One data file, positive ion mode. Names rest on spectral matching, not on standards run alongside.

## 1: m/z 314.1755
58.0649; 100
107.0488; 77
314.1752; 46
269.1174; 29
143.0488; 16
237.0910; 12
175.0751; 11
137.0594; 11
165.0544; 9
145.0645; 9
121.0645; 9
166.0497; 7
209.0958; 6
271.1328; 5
Lotusine, C19H24NO3, [M]+, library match (level 2). SMILES COc1cc2c(cc1O)CC[N+](C)(C)C2Cc1ccc(O)cc1 The spectrum does not separate it from Magnocurarine (COc1cc2c(cc1O)C(Cc1ccc(O)cc1)[N+](C)(C)CC2). (Isoquinolines and derivatives). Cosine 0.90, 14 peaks.
Peak assignments: m/z 58.0649 C3H8N+; m/z 107.0488 C7H7O+; m/z 121.0645 C8H9O+; m/z 137.0594 C8H9O2+; m/z 143.0488 C10H7O+; m/z 145.0645 C10H9O+; m/z 175.0751 C11H11O2+; m/z 209.0958 C15H13O+; m/z 237.0910 C16H13O2+ (loss of C3H11NO); m/z 269.1174 C17H17O3+ (loss of C2H7N); m/z 271.1328 C17H19O3+ (loss of C2H5N); m/z 314.1752 precursor

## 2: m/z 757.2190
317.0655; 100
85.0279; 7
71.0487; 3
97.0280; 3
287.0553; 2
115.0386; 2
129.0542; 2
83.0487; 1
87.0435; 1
Composition C33H41O20+; not identified further. Class: Flavonoids. (p = 1.00).
Peak assignments: m/z 85.0279 C4H5O2+; m/z 317.0655 C16H13O7+

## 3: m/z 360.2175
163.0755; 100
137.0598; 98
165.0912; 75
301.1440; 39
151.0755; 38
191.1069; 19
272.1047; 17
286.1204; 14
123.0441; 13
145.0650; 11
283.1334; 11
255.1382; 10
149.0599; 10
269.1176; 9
Composition C21H30NO4+; not identified further. (p = 0.96).
Peak assignments: m/z 123.0441 C7H7O2+; m/z 137.0598 C8H9O2+; m/z 145.0650 C10H9O+; m/z 149.0599 C9H9O2+; m/z 151.0755 C9H11O2+; m/z 163.0755 C10H11O2+; m/z 165.0912 C10H13O2+; m/z 191.1069 C12H15O2+; m/z 255.1382 C17H19O2+; m/z 272.1047 C16H16O4+•; m/z 286.1204 C17H18O4+•

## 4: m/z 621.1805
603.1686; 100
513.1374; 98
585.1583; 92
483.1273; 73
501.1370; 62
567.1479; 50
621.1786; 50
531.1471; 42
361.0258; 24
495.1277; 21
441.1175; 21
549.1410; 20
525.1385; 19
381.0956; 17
Ion C27H34NaO15+, likely [M+Na]+ of C27H34O15; structure open. Class: Linear 1,3-diarylpropanoids. (p = 0.97).
Peak assignments: m/z 483.1273 C25H23O10+; m/z 495.1277 C26H23O10+; m/z 525.1385 C27H25O11+ (loss of H9NaO4); m/z 603.1686 C27H32NaO14+ (loss of H2O); m/z 621.1786 precursor
Chance of each structure for C27H34O15 [M+Na]+: Phloretin + C-Hex, C-Hex, O=C(CCc1ccc(O)cc1)c1c(O)c(C2OC(CO)C(O)C(O)C2O)c(O)c(C2OC(CO)C(O)C(O)C2O)c1O, p=30%; O=C(CCc1cc(C2OC(CO)C(O)C(O)C2O)c(O)c(C2OC(CO)C(O)C(O)C2O)c1)c1c(O)cc(O)cc1O, p=8%; O=C(CCc1ccc(O)c(C2OC(CO)C(O)C(O)C2O)c1C1OC(CO)C(O)C(O)C1O)c1c(O)cc(O)cc1O, p=6%; O=C(CCc1cccc(O)c1)c1c(O)c(C2OC(CO)C(O)C(O)C2O)c(O)c(C2OC(CO)C(O)C(O)C2O)c1O (in silico), p=5%; something else, p=51%

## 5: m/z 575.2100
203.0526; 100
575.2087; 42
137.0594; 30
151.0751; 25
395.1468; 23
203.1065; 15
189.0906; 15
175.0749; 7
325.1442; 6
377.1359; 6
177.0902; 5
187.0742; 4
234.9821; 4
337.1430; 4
Ion C27H36NaO12+, likely [M+Na]+ of C27H36O12; structure open. Class: Lignan glycosides. (p = 0.98).
Peak assignments: m/z 137.0594 C8H9O2+; m/z 151.0751 C9H11O2+; m/z 175.0749 C11H11O2+; m/z 177.0902 C11H13O2+; m/z 187.0742 C12H11O2+; m/z 189.0906 C12H13O2+; m/z 203.0526 C6H12NaO6+; m/z 203.1065 C13H15O2+; m/z 377.1359 C21H22NaO5+; m/z 395.1468 C21H24NaO6+; m/z 575.2087 precursor
Chance of each structure for C27H36O12 [M+Na]+: COc1cc(C2OCC(C(OC3OC(CO)C(O)C(O)C3O)c3ccc(OC)c(OC)c3)C2CO)ccc1O (in silico), p=17%; COc1cc(C(OC2OC(CO)C(O)C(O)C2O)C2COC(c3ccc(OC)c(OC)c3)C2CO)ccc1O (in silico), p=4%; something else, p=79%

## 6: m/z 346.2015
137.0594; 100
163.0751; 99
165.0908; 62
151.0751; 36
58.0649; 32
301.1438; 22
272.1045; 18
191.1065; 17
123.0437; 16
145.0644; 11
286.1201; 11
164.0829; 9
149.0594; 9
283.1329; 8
Composition C20H28NO4+; not identified further. (p = 0.99).
Peak assignments: m/z 58.0649 C3H8N+; m/z 123.0437 C7H7O2+; m/z 137.0594 C8H9O2+; m/z 145.0644 C10H9O+; m/z 149.0594 C9H9O2+; m/z 151.0751 C9H11O2+; m/z 163.0751 C10H11O2+; m/z 165.0908 C10H13O2+; m/z 191.1065 C12H15O2+; m/z 272.1045 C16H16O4+•; m/z 283.1329 C18H19O3+ (loss of C2H9NO); m/z 286.1201 C17H18O4+•; m/z 301.1438 C18H21O4+ (loss of C2H7N)

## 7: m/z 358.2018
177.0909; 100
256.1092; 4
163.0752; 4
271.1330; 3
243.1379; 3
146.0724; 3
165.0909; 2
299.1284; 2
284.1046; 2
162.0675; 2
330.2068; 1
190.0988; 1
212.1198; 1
Composition C21H28NO4+; not identified further. (p = 0.99).
Peak assignments: m/z 177.0909 C11H13O2+

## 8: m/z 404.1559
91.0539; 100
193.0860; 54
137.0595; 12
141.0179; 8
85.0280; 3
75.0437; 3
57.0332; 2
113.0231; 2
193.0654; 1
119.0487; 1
Ion C17H26NO10+, likely [M+NH4]+ of C17H22O10; structure open. Class: Organooxygen compounds. (p = 0.97).
Peak assignments: m/z 91.0539 C7H7+; m/z 137.0595 C8H9O2+; m/z 141.0179 C6H5O4+; m/z 193.0860 C11H13O3+
Chance of each structure for C17H22O10 [M+NH4]+: O=C(Cc1ccccc1)OCC(CO)OC1OC(C(=O)O)C(O)C(O)C1O (in silico), p=7%; O=C(Cc1ccccc1)OCC(O)COC1OC(C(=O)O)C(O)C(O)C1O (in silico), p=4%; something else, p=89%

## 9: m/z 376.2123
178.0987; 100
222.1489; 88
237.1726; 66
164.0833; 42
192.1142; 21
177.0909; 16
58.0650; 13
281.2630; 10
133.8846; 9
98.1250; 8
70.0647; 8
Best ion formula, uncertain: C21H30NO5+. (p = 0.51).
Peak assignments: m/z 58.0650 C3H8N+; m/z 70.0647 C4H8N+; m/z 164.0833 C10H12O2+•; m/z 177.0909 C11H13O2+; m/z 178.0987 C11H14O2+•; m/z 192.1142 C12H16O2+•; m/z 222.1489 C13H20NO2+; m/z 237.1726 C14H23NO2+•

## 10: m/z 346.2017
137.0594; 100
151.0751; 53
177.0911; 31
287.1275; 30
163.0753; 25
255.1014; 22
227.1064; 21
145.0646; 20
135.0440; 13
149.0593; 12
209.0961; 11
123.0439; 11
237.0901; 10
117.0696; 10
Composition C20H28NO4+; not identified further. (p = 0.99).
Peak assignments: m/z 117.0696 C9H9+; m/z 123.0439 C7H7O2+; m/z 135.0440 C8H7O2+; m/z 137.0594 C8H9O2+; m/z 145.0646 C10H9O+; m/z 149.0593 C9H9O2+; m/z 151.0751 C9H11O2+; m/z 163.0753 C10H11O2+; m/z 177.0911 C11H13O2+; m/z 227.1064 C15H15O2+; m/z 287.1275 C17H19O4+ (loss of C3H9N)

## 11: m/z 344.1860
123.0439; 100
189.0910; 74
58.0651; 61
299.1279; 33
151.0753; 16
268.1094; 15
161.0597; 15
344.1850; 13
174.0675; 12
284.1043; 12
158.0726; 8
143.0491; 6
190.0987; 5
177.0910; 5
Composition C20H26NO4+; not identified further. Class: Isoquinolines and derivatives. (p = 1.00).
Peak assignments: m/z 58.0651 C3H8N+; m/z 123.0439 C7H7O2+; m/z 143.0491 C10H7O+; m/z 151.0753 C9H11O2+; m/z 161.0597 C10H9O2+; m/z 174.0675 C11H10O2+•; m/z 177.0910 C11H13O2+; m/z 189.0910 C12H13O2+; m/z 268.1094 C17H16O3+•; m/z 284.1043 C17H16O4+•; m/z 299.1279 C18H19O4+ (loss of C2H7N); m/z 344.1850 precursor

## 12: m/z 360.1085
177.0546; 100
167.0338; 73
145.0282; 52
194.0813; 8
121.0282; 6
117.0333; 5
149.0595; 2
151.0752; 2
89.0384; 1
Best ion formula, uncertain: C18H18NO7+. (p = 0.79).
Peak assignments: m/z 117.0333 C8H5O+; m/z 121.0282 C7H5O2+; m/z 145.0282 C9H5O2+; m/z 167.0338 C8H7O4+; m/z 177.0546 C10H9O3+; m/z 194.0813 C10H12NO3+

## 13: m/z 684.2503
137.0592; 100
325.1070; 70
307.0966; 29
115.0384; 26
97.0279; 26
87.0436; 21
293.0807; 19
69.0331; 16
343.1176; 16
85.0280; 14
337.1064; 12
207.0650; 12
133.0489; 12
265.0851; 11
Ion C31H42NO16+, likely [M+NH4]+ of C31H38O16; structure open. (p = 0.99).
Peak assignments: m/z 69.0331 C4H5O+; m/z 85.0280 C4H5O2+; m/z 87.0436 C4H7O2+; m/z 97.0279 C5H5O2+; m/z 115.0384 C5H7O3+; m/z 133.0489 C5H9O4+; m/z 137.0592 C8H9O2+; m/z 207.0650 C11H11O4+; m/z 265.0851 C17H13O3+; m/z 293.0807 C18H13O4+; m/z 307.0966 C19H15O4+; m/z 325.1070 C19H17O5+; m/z 337.1064 C20H17O5+; m/z 343.1176 C19H19O6+

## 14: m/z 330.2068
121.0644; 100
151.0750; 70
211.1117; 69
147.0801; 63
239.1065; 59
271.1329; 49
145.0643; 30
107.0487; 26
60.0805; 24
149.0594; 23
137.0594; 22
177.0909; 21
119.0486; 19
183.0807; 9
Composition C20H28NO3+; not identified further. (p = 0.95).
Peak assignments: m/z 60.0805 C3H10N+; m/z 107.0487 C7H7O+; m/z 119.0486 C8H7O+; m/z 121.0644 C8H9O+; m/z 137.0594 C8H9O2+; m/z 145.0643 C10H9O+; m/z 147.0801 C10H11O+; m/z 149.0594 C9H9O2+; m/z 151.0750 C9H11O2+; m/z 177.0909 C11H13O2+; m/z 183.0807 C13H11O+; m/z 211.1117 C15H15O+; m/z 271.1329 C17H19O3+ (loss of C3H9N)

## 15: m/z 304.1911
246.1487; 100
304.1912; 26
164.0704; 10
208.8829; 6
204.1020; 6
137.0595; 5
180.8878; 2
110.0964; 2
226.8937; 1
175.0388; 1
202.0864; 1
Composition C18H26NO3+; not identified further. (p = 0.99).
Peak assignments: m/z 137.0595 C8H9O2+; m/z 164.0704 C9H10NO2+; m/z 204.1020 C12H14NO2+; m/z 246.1487 C15H20NO2+ (loss of C3H6O); m/z 304.1912 precursor

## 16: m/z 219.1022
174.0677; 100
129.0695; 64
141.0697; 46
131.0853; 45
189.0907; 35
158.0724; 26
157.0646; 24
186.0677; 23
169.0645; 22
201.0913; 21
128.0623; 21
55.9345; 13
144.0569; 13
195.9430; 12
Composition C13H15O3+; not identified further. (p = 1.00).
Peak assignments: m/z 128.0623 C10H8+•; m/z 129.0695 C10H9+ (loss of C3H6O3); m/z 131.0853 C10H11+ (loss of C3H4O3); m/z 141.0697 C11H9+ (loss of C2H6O3); m/z 144.0569 C10H8O+•; m/z 157.0646 C11H9O+ (loss of C2H6O2); m/z 158.0724 C11H10O+•; m/z 169.0645 C12H9O+ (loss of CH6O2); m/z 174.0677 C11H10O2+•; m/z 186.0677 C12H10O2+•; m/z 189.0907 C12H13O2+ (loss of CH2O); m/z 201.0913 C13H13O2+ (loss of H2O)

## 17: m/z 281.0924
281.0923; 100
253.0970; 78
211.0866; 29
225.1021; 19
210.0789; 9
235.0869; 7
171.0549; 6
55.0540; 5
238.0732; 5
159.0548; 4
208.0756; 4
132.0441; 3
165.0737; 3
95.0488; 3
Ion C16H13N2O3+, likely [M+H]+ of C16H12N2O3; structure open. (p = 0.86).
Peak assignments: m/z 55.0540 C4H7+; m/z 132.0441 C8H6NO+; m/z 159.0548 C9H7N2O+; m/z 171.0549 C10H7N2O+; m/z 208.0756 C14H10NO+ (loss of C2H3NO2); m/z 210.0789 C13H10N2O+•; m/z 211.0866 C13H11N2O+ (loss of C3H2O2); m/z 225.1021 C14H13N2O+ (loss of C2O2); m/z 235.0869 C15H11N2O+ (loss of CH2O2); m/z 253.0970 C15H13N2O2+ (loss of CO); m/z 281.0923 precursor

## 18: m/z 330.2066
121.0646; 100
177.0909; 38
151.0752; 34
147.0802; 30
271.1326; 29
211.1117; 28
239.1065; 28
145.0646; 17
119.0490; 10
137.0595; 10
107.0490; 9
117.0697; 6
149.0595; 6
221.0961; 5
Composition C20H28NO3+; not identified further. (p = 0.95).
Peak assignments: m/z 107.0490 C7H7O+; m/z 117.0697 C9H9+; m/z 119.0490 C8H7O+; m/z 121.0646 C8H9O+; m/z 137.0595 C8H9O2+; m/z 145.0646 C10H9O+; m/z 147.0802 C10H11O+; m/z 149.0595 C9H9O2+; m/z 151.0752 C9H11O2+; m/z 177.0909 C11H13O2+; m/z 211.1117 C15H15O+; m/z 271.1326 C17H19O3+ (loss of C3H9N)

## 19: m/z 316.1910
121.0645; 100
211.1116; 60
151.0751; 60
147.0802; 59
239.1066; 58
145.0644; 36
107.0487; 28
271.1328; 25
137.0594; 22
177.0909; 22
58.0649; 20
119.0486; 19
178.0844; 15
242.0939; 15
Ion C19H26NO3+, likely [M+H]+ of C19H25NO3; structure open. Class: Stilbenes. (p = 0.98).
Peak assignments: m/z 58.0649 C3H8N+; m/z 107.0487 C7H7O+; m/z 119.0486 C8H7O+; m/z 121.0645 C8H9O+; m/z 137.0594 C8H9O2+; m/z 145.0644 C10H9O+; m/z 147.0802 C10H11O+; m/z 151.0751 C9H11O2+; m/z 177.0909 C11H13O2+; m/z 211.1116 C15H15O+; m/z 239.1066 C16H15O2+ (loss of C3H11NO); m/z 242.0939 C15H14O3+•; m/z 271.1328 C17H19O3+ (loss of C2H7N)

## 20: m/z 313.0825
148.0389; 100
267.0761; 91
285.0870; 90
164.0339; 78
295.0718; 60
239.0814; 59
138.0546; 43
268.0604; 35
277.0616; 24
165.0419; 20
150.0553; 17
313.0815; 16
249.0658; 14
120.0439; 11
Ion C16H13N2O5+, likely [M+H]+ of C16H12N2O5; structure open. (p = 0.82).
Peak assignments: m/z 120.0439 C7H6NO+; m/z 138.0546 C7H8NO2+; m/z 148.0389 C8H6NO2+; m/z 150.0553 C8H8NO2+; m/z 164.0339 C8H6NO3+; m/z 165.0419 C8H7NO3+•; m/z 239.0814 C14H11N2O2+ (loss of C2H2O3); m/z 249.0658 C15H9N2O2+ (loss of CH2O2 + H2O); m/z 267.0761 C15H11N2O3+ (loss of CH2O2); m/z 268.0604 C15H10NO4+ (loss of CH3NO); m/z 285.0870 C15H13N2O4+ (loss of CO); m/z 313.0815 precursor
